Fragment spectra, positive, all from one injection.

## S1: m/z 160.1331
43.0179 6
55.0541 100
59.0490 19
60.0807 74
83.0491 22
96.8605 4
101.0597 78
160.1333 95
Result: The ion is C8H18NO2+. Eluted at 4.1 min. Collision energy 50.
Peak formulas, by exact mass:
43.0179 C2H3O+
55.0541 C4H7+
59.0490 C3H7O+
60.0807 C3H10N+
83.0491 C5H7O+
101.0597 C5H9O2+
160.1333 C8H18NO2+ precursor

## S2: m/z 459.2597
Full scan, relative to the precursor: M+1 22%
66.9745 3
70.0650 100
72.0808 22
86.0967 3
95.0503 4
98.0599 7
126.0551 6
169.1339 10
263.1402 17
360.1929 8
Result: Ion C24H35N4O5+, likely [M+H]+ of C24H34N4O5; structure open. Class: Polypeptides. Eluted at 4.1 min. Collision energy 50.
Possible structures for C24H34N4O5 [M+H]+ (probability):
0.22 CC(C)C(N)C(=O)N1CCCC1C(=O)N1CCCC1C(=O)NC(Cc1ccccc1)C(=O)O (in silico)
0.78 not listed
Peak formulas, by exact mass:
70.0650 C4H8N+
72.0808 C4H10N+
98.0599 C5H8NO+
126.0551 C6H8NO2+
169.1339 C9H17N2O+

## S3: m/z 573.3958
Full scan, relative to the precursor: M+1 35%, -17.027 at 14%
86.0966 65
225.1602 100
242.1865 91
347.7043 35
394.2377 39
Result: No annotation. Eluted at 4.1 min. Collision energy 50.

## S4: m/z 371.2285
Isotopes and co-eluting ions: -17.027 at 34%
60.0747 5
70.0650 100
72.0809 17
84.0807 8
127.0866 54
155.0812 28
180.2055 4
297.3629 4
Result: Ion C17H31N4O5+, likely [M+H]+ of C17H30N4O5; structure open. Class: Polypeptides. Eluted at 4.1 min. Collision energy 50.
Possible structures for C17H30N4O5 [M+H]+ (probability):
0.22 CC(C)C(NC(=O)C(NC(=O)C1CCCN1C(=O)CN)C(C)C)C(=O)O (in silico)
0.78 not listed
Peak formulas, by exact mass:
70.0650 C4H8N+
72.0809 C4H10N+
84.0807 C5H10N+
127.0866 C6H11N2O+
155.0812 C7H11N2O2+

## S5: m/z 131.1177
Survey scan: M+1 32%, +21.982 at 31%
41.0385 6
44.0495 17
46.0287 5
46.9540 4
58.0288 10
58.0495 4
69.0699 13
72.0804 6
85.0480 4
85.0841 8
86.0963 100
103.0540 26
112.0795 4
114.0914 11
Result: Unassigned. Eluted at 4.1 min. Collision energy 50.

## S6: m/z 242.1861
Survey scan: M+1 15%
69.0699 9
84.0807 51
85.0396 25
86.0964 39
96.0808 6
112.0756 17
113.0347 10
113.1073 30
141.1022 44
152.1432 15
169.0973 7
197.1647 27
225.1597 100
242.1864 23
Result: The ion is C12H24N3O2+. Eluted at 4.1 min. Collision energy 50.
Peak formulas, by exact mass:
69.0699 C5H9+
84.0807 C5H10N+
85.0396 C3H5N2O+
86.0964 C5H12N+
96.0808 C6H10N+
112.0756 C6H10NO+
113.0347 C4H5N2O2+
113.1073 C6H13N2+
141.1022 C7H13N2O+
152.1432 C10H18N+
169.0973 C8H13N2O2+
197.1647 C11H21N2O+
225.1597 C12H21N2O2+
242.1864 C12H24N3O2+ precursor

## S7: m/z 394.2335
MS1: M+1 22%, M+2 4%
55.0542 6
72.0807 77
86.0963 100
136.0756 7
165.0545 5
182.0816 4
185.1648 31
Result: The ion is C20H32N3O5+. Eluted at 4.1 min. Collision energy 50.
Peak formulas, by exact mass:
55.0542 C4H7+
72.0807 C4H10N+
86.0963 C5H12N+
136.0756 C8H10NO+
165.0545 C9H9O3+
182.0816 C9H12NO3+
185.1648 C10H21N2O+

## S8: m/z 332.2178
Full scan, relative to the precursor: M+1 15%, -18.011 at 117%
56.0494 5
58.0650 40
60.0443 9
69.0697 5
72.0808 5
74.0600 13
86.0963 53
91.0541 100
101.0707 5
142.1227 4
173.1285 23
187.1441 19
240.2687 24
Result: Ion C15H30N3O5+, likely [M+H]+ of C15H29N3O5; structure open. Eluted at 4.1 min. Collision energy 50.
Possible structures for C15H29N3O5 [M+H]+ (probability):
0.50 Ile-Thr-Val, CCC(C)C(N)C(=O)NC(C(=O)NC(C(=O)O)C(C)C)C(C)O
0.08 Leu-Thr-Val, CC(C)CC(N)C(=O)NC(C(=O)NC(C(=O)O)C(C)C)C(C)O
0.42 not listed
Peak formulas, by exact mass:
56.0494 C3H6N+
58.0650 C3H8N+
60.0443 C2H6NO+
69.0697 C5H9+
72.0808 C4H10N+
74.0600 C3H8NO+
86.0963 C5H12N+
91.0541 C7H7+
101.0707 C4H9N2O+
173.1285 C8H17N2O2+
187.1441 C9H19N2O2+

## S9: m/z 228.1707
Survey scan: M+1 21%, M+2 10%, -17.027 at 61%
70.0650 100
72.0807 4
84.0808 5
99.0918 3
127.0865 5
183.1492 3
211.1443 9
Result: The ion is C11H22N3O2+. Eluted at 4.1 min. Collision energy 50.
Possible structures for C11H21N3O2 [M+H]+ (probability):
0.07 CC(C)CC1NC(=O)C(CCCN)NC1=O (in silico)
0.04 3-(4-aminobutyl)-6-propan-2-ylpiperazine-2,5-dione, CC(C)C1NC(=O)C(CCCCN)NC1=O (in silico)
0.89 not listed
Peak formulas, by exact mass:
70.0650 C4H8N+
72.0807 C4H10N+
84.0808 C5H10N+
127.0865 C6H11N2O+
211.1443 C11H19N2O2+

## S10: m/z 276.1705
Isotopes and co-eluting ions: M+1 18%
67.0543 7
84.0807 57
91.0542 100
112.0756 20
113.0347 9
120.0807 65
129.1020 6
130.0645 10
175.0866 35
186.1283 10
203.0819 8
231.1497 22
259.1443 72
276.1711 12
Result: Ion C15H22N3O2+, likely [M+H]+ of C15H21N3O2; structure open. Class: Carboxylic acids and derivatives. Eluted at 4.1 min. Collision energy 50.
Possible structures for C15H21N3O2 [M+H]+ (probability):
0.17 3-(4-aminobutyl)-6-benzylpiperazine-2,5-dione, NCCCCC1NC(=O)C(Cc2ccccc2)NC1=O
0.05 CC(C)(N)CC1NC(=O)C(Cc2ccccc2)NC1=O (in silico)
0.78 not listed
Peak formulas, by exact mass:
67.0543 C5H7+
84.0807 C5H10N+
91.0542 C7H7+
112.0756 C6H10NO+
113.0347 C4H5N2O2+
120.0807 C8H10N+
129.1020 C6H13N2O+
130.0645 C9H8N+
175.0866 C10H11N2O+
186.1283 C13H16N+
203.0819 C11H11N2O2+
231.1497 C14H19N2O+
259.1443 C15H19N2O2+
276.1711 C15H22N3O2+ precursor

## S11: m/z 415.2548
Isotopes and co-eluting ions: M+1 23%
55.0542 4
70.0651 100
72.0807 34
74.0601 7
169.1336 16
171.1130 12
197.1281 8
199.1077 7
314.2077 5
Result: Ion C19H35N4O6+, likely [M+H]+ of C19H34N4O6; structure open. Class: Polypeptides. Eluted at 4.1 min. Collision energy 50.
Possible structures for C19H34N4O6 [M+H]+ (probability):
0.21 CC(C)C(NC(=O)C(NC(=O)C1CCCN1C(=O)C(N)C(C)O)C(C)C)C(=O)O (in silico)
0.79 not listed
Peak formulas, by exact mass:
70.0651 C4H8N+
72.0807 C4H10N+
74.0601 C3H8NO+
169.1336 C9H17N2O+
171.1130 C8H15N2O2+
197.1281 C10H17N2O2+
199.1077 C9H15N2O3+
314.2077 C15H28N3O4+

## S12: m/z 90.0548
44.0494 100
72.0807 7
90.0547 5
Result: The ion is C3H8NO2+. Possibly formed in the source. Eluted at 4.1 min. Collision energy 50.
Peak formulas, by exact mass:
44.0494 C2H6N+
90.0547 C3H8NO2+ precursor

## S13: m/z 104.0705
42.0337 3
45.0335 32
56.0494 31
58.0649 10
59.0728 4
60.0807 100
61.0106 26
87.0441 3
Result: Ion C4H10NO2+, likely [M+H]+ of C4H9NO2; structure open. Eluted at 4.1 min. Collision energy 50.
Peak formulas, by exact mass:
45.0335 C2H5O+
56.0494 C3H6N+
58.0649 C3H8N+
60.0807 C3H10N+

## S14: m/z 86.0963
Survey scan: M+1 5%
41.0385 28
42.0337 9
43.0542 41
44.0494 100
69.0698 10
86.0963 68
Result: The ion is C5H12N+. Possibly formed in the source. Eluted at 4.1 min. Collision energy 50.
Peak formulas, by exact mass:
41.0385 C3H5+
42.0337 C2H4N+
43.0542 C3H7+
44.0494 C2H6N+
69.0698 C5H9+
86.0963 C5H12N+ precursor

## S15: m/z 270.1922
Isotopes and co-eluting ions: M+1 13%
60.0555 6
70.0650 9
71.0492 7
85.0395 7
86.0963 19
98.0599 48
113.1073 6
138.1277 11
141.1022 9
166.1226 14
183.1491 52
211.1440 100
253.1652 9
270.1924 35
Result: Ion C12H24N5O2+, likely [M+H]+ of C12H23N5O2; structure open. Class: Carboxylic acids and derivatives. Eluted at 4.1 min. Collision energy 50.
Possible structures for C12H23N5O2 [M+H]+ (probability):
0.44 cyclo(L-Leu-Arg), CC(C)CC1NC(=O)C(CCCNC(=N)N)NC1=O
0.07 CCC(C)C1NC(=O)C(CCCNC(=N)N)NC1=O (in silico)
0.49 not listed
Peak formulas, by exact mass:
70.0650 C4H8N+
71.0492 C4H7O+
85.0395 C3H5N2O+
86.0963 C5H12N+
98.0599 C5H8NO+
113.1073 C6H13N2+
138.1277 C9H16N+
141.1022 C7H13N2O+
166.1226 C10H16NO+
183.1491 C10H19N2O+
211.1440 C11H19N2O2+
253.1652 C12H21N4O2+
270.1924 C12H24N5O2+ precursor

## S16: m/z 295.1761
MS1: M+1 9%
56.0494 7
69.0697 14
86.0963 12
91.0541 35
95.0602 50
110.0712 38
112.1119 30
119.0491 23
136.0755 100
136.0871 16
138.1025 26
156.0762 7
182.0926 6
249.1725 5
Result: Best ion formula, uncertain: C14H23N4O3+. Eluted at 4.1 min. Collision energy 50.
Peak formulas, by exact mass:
56.0494 C3H6N+
69.0697 C5H9+
86.0963 C5H12N+
91.0541 C7H7+
95.0602 C5H7N2+
110.0712 C5H8N3+
112.1119 C7H14N+
119.0491 C8H7O+
136.0755 C8H10NO+
136.0871 C7H10N3+
138.1025 C7H12N3+
156.0762 C6H10N3O2+
182.0926 C8H12N3O2+

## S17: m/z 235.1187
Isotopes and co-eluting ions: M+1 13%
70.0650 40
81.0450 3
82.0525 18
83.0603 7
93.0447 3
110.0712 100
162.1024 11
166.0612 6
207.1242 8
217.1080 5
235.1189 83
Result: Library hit: Cyclo(his-pro); C11H14N4O2; [M+H]+; O=C1NC(Cc2cnc[nH]2)C(=O)N2CCCC12. Stereochemistry is not determined. Compound class: Organic acids and derivatives / Carboxylic acids and derivatives. Eluted at 4.1 min. Collision energy 50.
Peak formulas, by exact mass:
70.0650 C4H8N+
81.0450 C4H5N2+
83.0603 C4H7N2+
93.0447 C5H5N2+
110.0712 C5H8N3+
162.1024 C9H12N3+
166.0612 C7H8N3O2+
207.1242 C10H15N4O+
217.1080 C11H13N4O+
235.1189 C11H15N4O2+ precursor

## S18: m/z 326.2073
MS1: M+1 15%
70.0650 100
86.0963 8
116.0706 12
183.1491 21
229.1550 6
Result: Ion C16H28N3O4+, likely [M+H]+ of C16H27N3O4; structure open. Eluted at 4.1 min. Collision energy 50.
Possible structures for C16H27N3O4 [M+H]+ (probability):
0.16 Pro-Ile-Pro, CCC(C)C(NC(=O)C1CCCN1)C(=O)N1CCCC1C(=O)O
0.08 Ile-Pro-Pro, CCC(C)C(N)C(=O)N1CCCC1C(=O)N1CCCC1C(=O)O
0.07 Pro-Leu-Pro, CC(C)CC(NC(=O)C1CCCN1)C(=O)N1CCCC1C(=O)O
0.69 not listed
Peak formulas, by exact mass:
70.0650 C4H8N+
86.0963 C5H12N+
116.0706 C5H10NO2+
183.1491 C10H19N2O+
229.1550 C11H21N2O3+

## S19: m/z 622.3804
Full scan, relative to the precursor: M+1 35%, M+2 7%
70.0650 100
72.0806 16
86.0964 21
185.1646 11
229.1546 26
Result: Level 4: C31H51N5O8 | [M+H]+. Eluted at 4.1 min. Collision energy 50.
Peak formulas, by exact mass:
70.0650 C4H8N+
72.0806 C4H10N+
86.0964 C5H12N+
185.1646 C10H21N2O+
229.1546 C11H21N2O3+

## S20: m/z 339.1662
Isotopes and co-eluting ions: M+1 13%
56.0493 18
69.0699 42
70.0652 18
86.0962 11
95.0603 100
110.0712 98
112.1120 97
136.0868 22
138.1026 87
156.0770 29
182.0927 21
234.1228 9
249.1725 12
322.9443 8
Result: Best ion formula, uncertain: C15H23N4O5+. Eluted at 4.1 min. Collision energy 50.
Peak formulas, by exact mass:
56.0493 C3H6N+
69.0699 C5H9+
70.0652 C4H8N+
86.0962 C5H12N+
95.0603 C5H7N2+
110.0712 C5H8N3+
112.1120 C7H14N+
136.0868 C7H10N3+
138.1026 C7H12N3+
156.0770 C6H10N3O2+
182.0927 C8H12N3O2+
234.1228 C12H16N3O2+

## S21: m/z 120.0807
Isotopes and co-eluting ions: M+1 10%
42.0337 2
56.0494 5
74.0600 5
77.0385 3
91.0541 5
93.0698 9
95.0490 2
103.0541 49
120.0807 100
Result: The ion is C8H10N+. Possibly formed in the source. Eluted at 4.1 min. Collision energy 50.
Peak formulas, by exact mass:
42.0337 C2H4N+
56.0494 C3H6N+
77.0385 C6H5+
91.0541 C7H7+
93.0698 C7H9+
103.0541 C8H7+
120.0807 C8H10N+ precursor

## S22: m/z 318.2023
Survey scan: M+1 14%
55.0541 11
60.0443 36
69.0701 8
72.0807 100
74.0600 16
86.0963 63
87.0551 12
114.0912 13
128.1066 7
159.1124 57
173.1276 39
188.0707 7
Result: Ion C14H28N3O5+, likely [M+H]+ of C14H27N3O5; structure open. Class: Carboxylic acids and derivatives. Eluted at 4.1 min. Collision energy 50.
Possible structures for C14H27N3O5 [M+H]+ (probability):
0.12 Ser-Val-Leu, CC(C)CC(NC(=O)C(NC(=O)C(N)CO)C(C)C)C(=O)O
0.06 Ser-Leu-Val, CC(C)CC(NC(=O)C(N)CO)C(=O)NC(C(=O)O)C(C)C
0.04 Ser-Val-Ile, CCC(C)C(NC(=O)C(NC(=O)C(N)CO)C(C)C)C(=O)O
0.78 not listed
Peak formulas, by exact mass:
55.0541 C4H7+
60.0443 C2H6NO+
69.0701 C5H9+
72.0807 C4H10N+
74.0600 C3H8NO+
86.0963 C5H12N+
87.0551 C3H7N2O+
114.0912 C6H12NO+
128.1066 C7H14NO+
159.1124 C7H15N2O2+
173.1276 C8H17N2O2+

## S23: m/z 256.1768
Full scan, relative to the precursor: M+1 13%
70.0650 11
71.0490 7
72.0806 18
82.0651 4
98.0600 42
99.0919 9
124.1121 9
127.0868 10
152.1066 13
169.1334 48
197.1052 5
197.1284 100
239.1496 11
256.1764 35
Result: Ion C11H22N5O2+, likely [M+H]+ of C11H21N5O2; structure open. Eluted at 4.1 min. Collision energy 50.
Possible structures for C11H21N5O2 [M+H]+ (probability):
0.20 CC(C)C1NC(=O)C(CCCNC(=N)N)NC1=O (in silico)
0.80 not listed
Peak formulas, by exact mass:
70.0650 C4H8N+
71.0490 C4H7O+
72.0806 C4H10N+
98.0600 C5H8NO+
99.0919 C5H11N2+
124.1121 C8H14N+
127.0868 C6H11N2O+
152.1066 C9H14NO+
169.1334 C9H17N2O+
197.1284 C10H17N2O2+
239.1496 C11H19N4O2+
256.1764 C11H22N5O2+ precursor

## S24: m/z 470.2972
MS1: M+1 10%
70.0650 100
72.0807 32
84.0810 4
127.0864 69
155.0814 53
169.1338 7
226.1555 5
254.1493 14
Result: The ion is C22H40N5O6+. Eluted at 4.1 min. Collision energy 50.
Peak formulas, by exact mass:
70.0650 C4H8N+
72.0807 C4H10N+
84.0810 C5H10N+
127.0864 C6H11N2O+
155.0814 C7H11N2O2+
169.1338 C9H17N2O+
226.1555 C11H20N3O2+
254.1493 C12H20N3O3+

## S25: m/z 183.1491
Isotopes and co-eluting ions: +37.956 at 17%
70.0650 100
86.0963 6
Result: The ion is C10H19N2O+. Eluted at 4.1 min. Collision energy 50.
Peak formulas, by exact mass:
70.0650 C4H8N+
86.0963 C5H12N+

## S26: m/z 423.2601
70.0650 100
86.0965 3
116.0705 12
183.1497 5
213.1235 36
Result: Ion C21H35N4O5+, likely [M+H]+ of C21H34N4O5; structure open. Class: Polypeptides. Eluted at 4.1 min. Collision energy 50.
Possible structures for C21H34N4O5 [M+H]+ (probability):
0.07 CC(C)CC(NC(=O)C1CCCN1)C(=O)N1CCCC1C(=O)N1CCCC1C(=O)O (in silico)
0.06 CCC(C)C(NC(=O)C1CCCN1)C(=O)N1CCCC1C(=O)N1CCCC1C(=O)O (in silico)
0.87 not listed
Peak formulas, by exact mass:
70.0650 C4H8N+
116.0705 C5H10NO2+
183.1497 C10H19N2O+
213.1235 C10H17N2O3+

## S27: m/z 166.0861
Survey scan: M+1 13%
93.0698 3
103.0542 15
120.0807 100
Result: Putatively Phenylalanine (C9H11NO2, [M+H]+): NC(Cc1ccccc1)C(=O)O. Class: Organic acids and derivatives / Carboxylic acids and derivatives. Eluted at 4.2 min. Collision energy 50.
Peak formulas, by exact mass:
93.0698 C7H9+
103.0542 C8H7+
120.0807 C8H10N+

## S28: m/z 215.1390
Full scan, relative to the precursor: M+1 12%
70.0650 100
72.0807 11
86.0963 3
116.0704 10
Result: [M+H]+, C10H18N2O3, CC(C)C(NC(=O)C1CCCN1)C(=O)O, H-Pro-Val-OH [level 2] Isomers are not excluded. Eluted at 4.2 min. Collision energy 50.
Peak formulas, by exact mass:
70.0650 C4H8N+ pyrrolinium (proline/pyrrolidine immonium)
72.0807 C4H10N+ valine immonium
86.0963 C5H12N+
116.0704 C5H10NO2+

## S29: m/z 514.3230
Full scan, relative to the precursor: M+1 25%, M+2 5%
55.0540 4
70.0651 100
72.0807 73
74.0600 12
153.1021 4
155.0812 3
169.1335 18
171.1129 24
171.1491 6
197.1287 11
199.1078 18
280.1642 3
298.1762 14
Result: Ion C24H44N5O7+, likely [M+H]+ of C24H43N5O7; structure open. Class: Polypeptides. Eluted at 4.2 min. Collision energy 50.
Possible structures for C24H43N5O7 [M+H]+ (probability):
0.22 CC(C)C(NC(=O)C(NC(=O)C(NC(=O)C1CCCN1C(=O)C(N)C(C)O)C(C)C)C(C)C)C(=O)O (in silico)
0.78 not listed
Peak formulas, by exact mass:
70.0651 C4H8N+
72.0807 C4H10N+
74.0600 C3H8NO+
169.1335 C9H17N2O+
171.1129 C8H15N2O2+
171.1491 C9H19N2O+
197.1287 C10H17N2O2+
199.1078 C9H15N2O3+
298.1762 C14H24N3O4+

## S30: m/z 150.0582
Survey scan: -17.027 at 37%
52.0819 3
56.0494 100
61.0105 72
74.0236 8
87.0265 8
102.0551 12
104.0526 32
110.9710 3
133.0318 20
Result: [M+H]+ of Methionine (C5H11NO2S); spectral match. NC(CCSC)C(=O)O. Eluted at 4.2 min. Collision energy 50.
Peak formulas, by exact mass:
56.0494 C3H6N+
61.0105 C2H5S+
74.0236 C2H4NO2+
87.0265 C4H7S+
102.0551 C4H8NO2+
104.0526 C4H10NS+
133.0318 C5H9O2S+

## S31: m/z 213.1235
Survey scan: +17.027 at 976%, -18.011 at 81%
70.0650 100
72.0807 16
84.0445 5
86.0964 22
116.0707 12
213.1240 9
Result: Ion C10H17N2O3+, likely [M+H]+ of C10H16N2O3; structure open. Class: Carboxylic acids and derivatives. Eluted at 4.2 min. Collision energy 50.
Possible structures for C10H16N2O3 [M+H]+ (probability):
0.56 Pro-Pro, O=C(O)C1CCCN1C(=O)C1CCCN1
0.44 not listed
Peak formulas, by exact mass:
70.0650 C4H8N+
72.0807 C4H10N+
84.0445 C4H6NO+
86.0964 C5H12N+
116.0707 C5H10NO2+
213.1240 C10H17N2O3+ precursor

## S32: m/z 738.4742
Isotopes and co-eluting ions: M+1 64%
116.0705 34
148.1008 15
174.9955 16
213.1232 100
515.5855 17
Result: Unassigned. Eluted at 4.2 min. Collision energy 50.

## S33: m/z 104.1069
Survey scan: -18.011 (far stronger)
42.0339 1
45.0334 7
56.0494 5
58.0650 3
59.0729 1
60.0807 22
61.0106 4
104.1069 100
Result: Level 2: Choline | C5H14NO | [M]+ | C[N+](C)(C)CCO. Compound class: Organic nitrogen compounds / Organonitrogen compounds. Eluted at 4.2 min. Collision energy 50.
Peak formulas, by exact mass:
45.0334 C2H5O+
58.0650 C3H8N+ dimethyliminium
60.0807 C3H10N+ protonated trimethylamine
104.1069 C5H14NO+ precursor

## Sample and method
Species: Escherichia coli
Mass spectrometer: Thermo Orbitrap Exploris 240
This injection: dose: 4x MIC; material: culture supernatant; time: 0 h; strain: clinical isolate
Dataset: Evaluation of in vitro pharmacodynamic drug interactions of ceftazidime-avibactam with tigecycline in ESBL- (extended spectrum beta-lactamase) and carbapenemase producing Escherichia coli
